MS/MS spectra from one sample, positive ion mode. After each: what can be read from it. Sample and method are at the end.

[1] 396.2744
56.0501 235 C3H6N+
67.0548 78 C5H7+
74.0607 729 C3H8NO+
81.0703 84 C6H9+
93.0700 79 C7H9+
93.9905 48
95.0497 80 C6H7O+
95.0860 76 C7H11+
99.0806 46 C6H11O+
102.0555 539 C4H8NO2+
105.0701 46 C8H9+
107.0856 59 C8H11+
113.0962 46
116.9540 45
120.0656 999 C4H10NO3+
151.1120 61 C10H15O+
165.1266 73
224.2370 138
271.2568 47
277.2154 145
335.2502 51
337.3571 52
378.2633 132
390.3419 54
396.2726 80 C22H38NO5+ precursor
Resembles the [M+H]+ spectrum of FA 18:3 amide of threonine (m/z 380.2795); the precursor differs by +O. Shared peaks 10, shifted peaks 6. Formula C22H37NO5, [M+H]+. Likely change: an extra oxygen (hydroxylated or oxidized form). The link is tentative. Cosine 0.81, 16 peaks. Retention 4.8 min.

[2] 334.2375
69.0704 229 C5H9+
70.0658 520 C4H8N+
79.0545 67 C6H7+
81.0701 97 C6H9+
84.0812 415 C5H10N+
91.0545 103 C7H7+
93.0702 147 C7H9+
95.0857 101 C7H11+
97.0647 64 C6H9O+
98.0967 91 C6H12N+
105.0701 363 C8H9+
107.0856 85 C8H11+
109.0651 390 C7H9O+
117.0698 90 C9H9+
119.0856 276 C9H11+
121.1012 78 C9H13+
129.0697 74 C10H9+
131.0850 70 C10H11+
132.1017 77 C6H14NO2+
133.1009 167 C10H13+
135.0805 140 C9H11O+
143.0853 338 C11H11+
145.1012 999 C11H13+
157.1011 271 C12H13+
159.1169 184 C12H15+
161.0961 91 C11H13O+
161.1325 791 C12H17+
162.1276 88 C11H16N+
178.1584 125
185.1325 770 C14H17+
202.1586 111 C14H20N+
203.1431 743 C14H19O+
218.8293 82
218.8563 143
220.1695 267 C14H22NO+
334.2363 55 C20H32NO3+ precursor
Composition C20H32NO3+; not identified further. Retention 4.8 min.

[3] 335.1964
69.0706 78 C5H9+
82.0658 40
95.0495 49 C6H7O+
106.0655 35
108.0447 94 C6H6NO+
131.0857 42 C10H11+
134.0603 61 C8H8NO+
148.1121 683 C10H14N+
154.1591 361 C10H20N+
176.1071 999 C11H14NO+
204.1022 185 C12H14NO2+
204.1463 34
205.1337 65 C12H17N2O+
221.1286 40
233.1286 42 C13H17N2O2+
261.1962 288 C16H25N2O+ (loss of C2H2O3)
289.1911 602 C17H25N2O2+ (loss of CH2O2)
335.1973 45 C18H27N2O4+ precursor
Ion C18H27N2O4+, likely [M+H]+ of C18H26N2O4; structure open. Likely class: Carboxylic acids and derivatives. Retention 4.9 min.

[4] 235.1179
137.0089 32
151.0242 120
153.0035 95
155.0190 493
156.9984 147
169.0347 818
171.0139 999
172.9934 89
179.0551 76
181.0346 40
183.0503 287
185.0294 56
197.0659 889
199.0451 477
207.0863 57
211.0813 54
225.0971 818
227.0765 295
No annotation. Retention 4.9 min.

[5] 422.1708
206.0837 49
263.0503 44
263.0815 999 C16H11N2O2+
281.0595 35
281.0919 422 C16H13N2O3+
303.3308 66
309.0868 578 C17H13N2O4+
376.1634 65
404.1617 33
422.1721 128 C23H24N3O5+ precursor
Ion C23H24N3O5+, likely [M+H]+ of C23H23N3O5; structure open. Retention 4.9 min.
Structure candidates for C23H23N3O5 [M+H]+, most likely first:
- CC(C)CC(NC(=O)c1cc2c([nH]c3ccccc32)c(-c2ccc(CO)o2)n1)C(=O)O (in silico), p=11%
- CCC(C)C(NC(=O)c1cc2c([nH]c3ccccc32)c(-c2ccc(CO)o2)n1)C(=O)O (in silico), p=8%
- none of these, p=81%

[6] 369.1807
67.0546 36
69.0704 71 C5H9+
80.0498 48 C5H6N+
82.0654 60 C5H8N+
95.0496 76 C6H7O+
105.0702 88 C8H9+
106.0654 90 C7H8N+
108.0447 113 C6H6NO+
120.0810 35
131.0857 30
132.0807 46 C9H10N+
134.0600 171 C8H8NO+
148.1120 659 C10H14N+
164.1070 51 C10H14NO+
176.1068 999 C11H14NO+
188.1432 251 C13H18N+
204.1020 256 C12H14NO2+
204.1243 31
224.2862 32
239.1172 47
295.1801 194 C19H23N2O+ (loss of C2H2O3)
323.1750 606 C20H23N2O2+ (loss of CH2O2)
Ion C21H25N2O4+, likely [M+H]+ of C21H24N2O4; structure open. Likely class: Carboxylic acids and derivatives. Retention 4.9 min.

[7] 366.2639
60.0451 407 C2H6NO+
67.0547 95 C5H7+
74.0968 61
79.0545 93 C6H7+
81.0701 103 C6H9+
84.0555 51
88.0396 130 C3H6NO2+
93.0701 128 C7H9+
95.0857 155 C7H11+
106.0502 999 C3H8NO3+
107.0856 89 C8H11+
109.1007 58 C8H13+
116.8587 43
121.1011 128 C9H13+
131.0860 49 C10H11+
135.1160 62
141.8257 47
159.1177 64 C12H15+
163.1493 69 C12H19+
224.2385 147
261.2199 62
264.0832 43
330.0697 55
360.2138 58
Level 3: C21H35NO4 | [M+H]+ | FA 18:3 amide of serine or isomer. (N-acyl amide). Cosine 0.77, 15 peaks. Retention 5.0 min.

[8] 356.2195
52.0436 50
60.0451 94 C2H6NO+
74.0604 78 C3H8NO+
106.0500 192 C3H8NO3+
120.0660 68 C4H10NO3+
123.8357 56
149.9409 52
224.2348 163
225.1640 139 C17H21+
356.2194 999 C20H31NNaO3+ precursor
Composition C20H31NNaO3+; not identified further. Another ion of the same compound would help confirm this. Retention 5.0 min.

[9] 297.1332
69.0340 46 C4H5O+
83.0496 30
133.0649 999 C9H9O+
283.0302 55
Ion C15H21O6+, likely [M+H]+ of C15H20O6; structure open. Likely class: Benzene and substituted derivatives. Retention 5.0 min.

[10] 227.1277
55.0185 116 C3H3O+
55.0549 928 C4H7+
73.0290 370 C3H5O2+
83.0860 999 C6H11+
86.0967 56
Ion C12H19O4+, likely [M+H]+ of C12H18O4; structure open. Retention 5.0 min.
Structure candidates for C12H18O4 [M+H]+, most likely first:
- 1,6-Bis(acryloyloxy)hexane, C=CC(=O)OCCCCCCOC(=O)C=C, p=49%
- (3-methyl-5-prop-2-enoyloxypentyl) prop-2-enoate, C=CC(=O)OCCC(C)CCOC(=O)C=C, p=7%
- 2-prop-2-enoyloxyhexyl prop-2-enoate, C=CC(=O)OCC(CCCC)OC(=O)C=C, p=4%
- 5-prop-2-enoyloxyhexyl prop-2-enoate, C=CC(=O)OCCCCC(C)OC(=O)C=C, p=4%
- none of these, p=36%

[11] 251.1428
67.0547 40 C5H7+
79.0545 55 C6H7+
91.0545 107 C7H7+
93.0702 79 C7H9+
105.0701 98 C8H9+
117.0698 46 C9H9+
119.0855 65 C9H11+
121.0650 580 C8H9O+
128.0619 73 C10H8+•
129.0699 54 C10H9+
135.0808 45 C9H11O+
143.0856 244 C11H11+
145.0648 85 C10H9O+
155.0856 59 C12H11+ (loss of C6H8O)
159.0804 95 C11H11O+ (loss of C7H8)
171.0814 57 C12H11O+ (loss of C6H8)
179.0859 41 C14H11+ (loss of C4H8O)
181.1018 96 C14H13+ (loss of C4H6O)
185.0956 54 C13H13O+ (loss of C5H6)
194.1105 57
195.0806 86 C14H11O+ (loss of C4H8)
195.1163 42 C15H15+ (loss of C3H4O)
196.0874 46
207.1169 44 C16H15+ (loss of C2H4O)
208.1245 42
209.0959 250 C15H13O+ (loss of C3H6)
209.1332 80 C16H17+ (loss of C2H2O)
218.1089 84 C17H14+•
221.0961 71 C16H13O+ (loss of C2H6)
222.1040 76 C16H14O+•
223.1121 119 C16H15O+ (loss of C2H4)
223.1487 91 C17H19+ (loss of CO)
224.2251 72
233.1321 107 C18H17+ (loss of H2O)
236.1198 152 C17H16O+•
251.1429 999 C18H19O+ precursor
Composition C18H19O+; not identified further. Retention 5.1 min.

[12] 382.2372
56.0501 158 C3H6N+
69.0703 90 C5H9+
70.0659 248 C4H8N+
80.0497 129 C5H6N+
81.0701 112 C6H9+
82.0656 191 C5H8N+
91.0542 66 C7H7+
93.0702 115 C7H9+
105.0698 129 C8H9+
121.0649 380 C8H9O+
128.0618 130 C10H8+•
129.0695 75 C10H9+
131.0852 143 C10H11+
143.0853 349 C11H11+
145.0646 79 C10H9O+
155.0858 160 C12H11+
157.1010 88 C12H13+
159.0808 79 C11H11O+
167.0860 71 C13H11+
169.1007 82 C13H13+
171.0799 228 C12H11O+
179.0852 67 C14H11+
181.1005 127
185.0963 74 C13H13O+
188.1063 97
195.1158 96
209.0965 153 C15H13O+
209.1318 126
223.1109 124
223.1488 224 C17H19+
225.1265 82
233.1316 141
236.1182 105
251.1427 999 C18H19O+
268.1685 241
382.2390 285 C24H32NO3+ precursor
Composition C24H32NO3+; not identified further. Retention 5.1 min.

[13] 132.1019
55.0186 64 C3H3O+ (loss of C3H11NO)
69.0705 999 C5H9+ (loss of CH5NO2)
71.0859 188 C5H11+ (loss of CH3NO2)
72.0451 355 C3H6NO+ (loss of C3H8O)
72.0812 240 C4H10N+ (loss of C2H4O2)
86.0970 340 C5H12N+ (loss of CH2O2)
97.0652 112 C6H9O+ (loss of H2O + NH3)
99.0031 55
Ion C6H14NO2+, likely [M+H]+ of C6H13NO2; structure open. Retention 5.1 min.
Structure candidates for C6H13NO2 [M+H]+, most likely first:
- 2-hydroxy-4-methylpentanamide, CC(C)CC(O)C(N)=O, p=7%
- 2-hydroxy-3-methylpentanamide, CCC(C)C(O)C(N)=O, p=5%
- 2-hydroxyhexanamide, CCCCC(O)C(N)=O, p=4%
- none of these, p=84%

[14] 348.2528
57.0342 317 C3H5O+
69.0704 194 C5H9+
70.0657 429 C4H8N+
79.0550 65 C6H7+
81.0704 96 C6H9+
84.0813 465 C5H10N+
91.0545 72 C7H7+
93.0703 156 C7H9+
95.0859 47 C7H11+
98.0969 130 C6H12N+
105.0702 300 C8H9+
107.0862 65 C8H11+
117.0701 93 C9H9+
119.0857 273 C9H11+
121.1007 67 C9H13+
123.0803 241 C8H11O+
131.0859 57 C10H11+
132.1017 71 C6H14NO2+
133.1012 181 C10H13+
137.0964 43 C9H13O+
143.0858 160 C11H11+
145.1012 750 C11H13+
147.1173 48 C11H15+
149.0963 102 C10H13O+
157.1009 227 C12H13+
159.1168 91 C12H15+
161.1325 999 C12H17+
162.1283 77 C11H16N+
171.1173 100 C13H15+
175.1122 67 C12H15O+
178.1594 125 C12H20N+
198.1487 65 C11H20NO2+
199.1481 538 C15H19+
217.1587 583 C15H21O+
219.2667 267
234.1844 186
Composition C21H34NO3+; not identified further. Retention 5.2 min.

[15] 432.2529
67.0549 414 C5H7+
79.0548 424 C6H7+
81.0705 548 C6H9+
91.0546 534 C7H7+
93.0703 546 C7H9+
105.0703 864 C8H9+
107.0856 279 C8H11+
108.0811 213 C7H10N+
117.0702 359 C9H9+
119.0857 537 C9H11+
129.0701 389 C10H9+
131.0855 759 C10H11+
134.0965 299 C9H12N+
136.1122 468 C9H14N+
142.0774 228 C11H10+•
143.0855 741 C11H11+
145.1011 949 C11H13+
155.0857 391 C12H11+
157.1012 705 C12H13+
159.1168 249 C12H15+
162.0913 415 C10H12NO+
167.0863 267 C13H11+
169.1014 445 C13H13+
171.1171 311 C13H15+
174.0910 376 C11H12NO+
179.0855 220 C14H11+
180.1031 656 C10H14NO2+
181.1011 463 C14H13+
182.1183 869 C10H16NO2+
183.1168 383 C14H15+
194.1097 264 C15H14+•
195.1169 439 C15H15+
209.1323 681 C16H17+
223.1480 709 C17H19+
251.1423 392
432.2534 999 C28H34NO3+ precursor
Composition C28H34NO3+; not identified further. Retention 5.3 min.

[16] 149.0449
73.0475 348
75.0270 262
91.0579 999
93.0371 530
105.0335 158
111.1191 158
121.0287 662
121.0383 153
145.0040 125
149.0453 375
Unassigned. Retention 5.4 min.

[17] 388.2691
55.0550 52 C4H7+
57.0706 38
69.0705 88 C5H9+
74.0967 31
83.0859 103 C6H11+
84.0449 593 C4H6NO+
95.0859 45 C7H11+
97.1014 46 C7H13+
102.0553 454 C4H8NO2+
112.9779 34
121.1012 40
130.0499 999 C5H8NO3+
135.1173 49 C10H15+
148.0604 817 C5H10NO4+
223.2048 31
303.3305 79
Ion C20H38NO6+, likely [M+H]+ of C20H37NO6; structure open. Likely class: Carboxylic acids and derivatives. Retention 5.4 min.

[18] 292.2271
69.0701 41 C5H9+
70.0655 49 C4H8N+
84.0813 183 C5H10N+
105.0703 106 C8H9+
119.0857 255 C9H11+
132.1015 37
133.1010 110 C10H13+
161.1324 999 C12H17+
178.1586 32
198.1489 39
223.0406 39
223.0636 41
Composition C18H30NO2+; not identified further. Retention 5.5 min.

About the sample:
The study covers: Botrytis cinerea, Bacillus subtilis
Instrument: Q Exactive HF
Study design: Time-course untargeted metabolomics of Botrytis cinerea monocultures and cocultures with wild-type or extracellular matrix mutant Bacillus subtilis at 6, 24 and 48 h. Cell fractions were extracted with methanol and supernatants with ethyl acetate. Botrytis was also treated with purified TasA or fengycin.
Method: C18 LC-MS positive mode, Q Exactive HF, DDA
Project: Botrytis-Bacillus - Interaction
Keywords: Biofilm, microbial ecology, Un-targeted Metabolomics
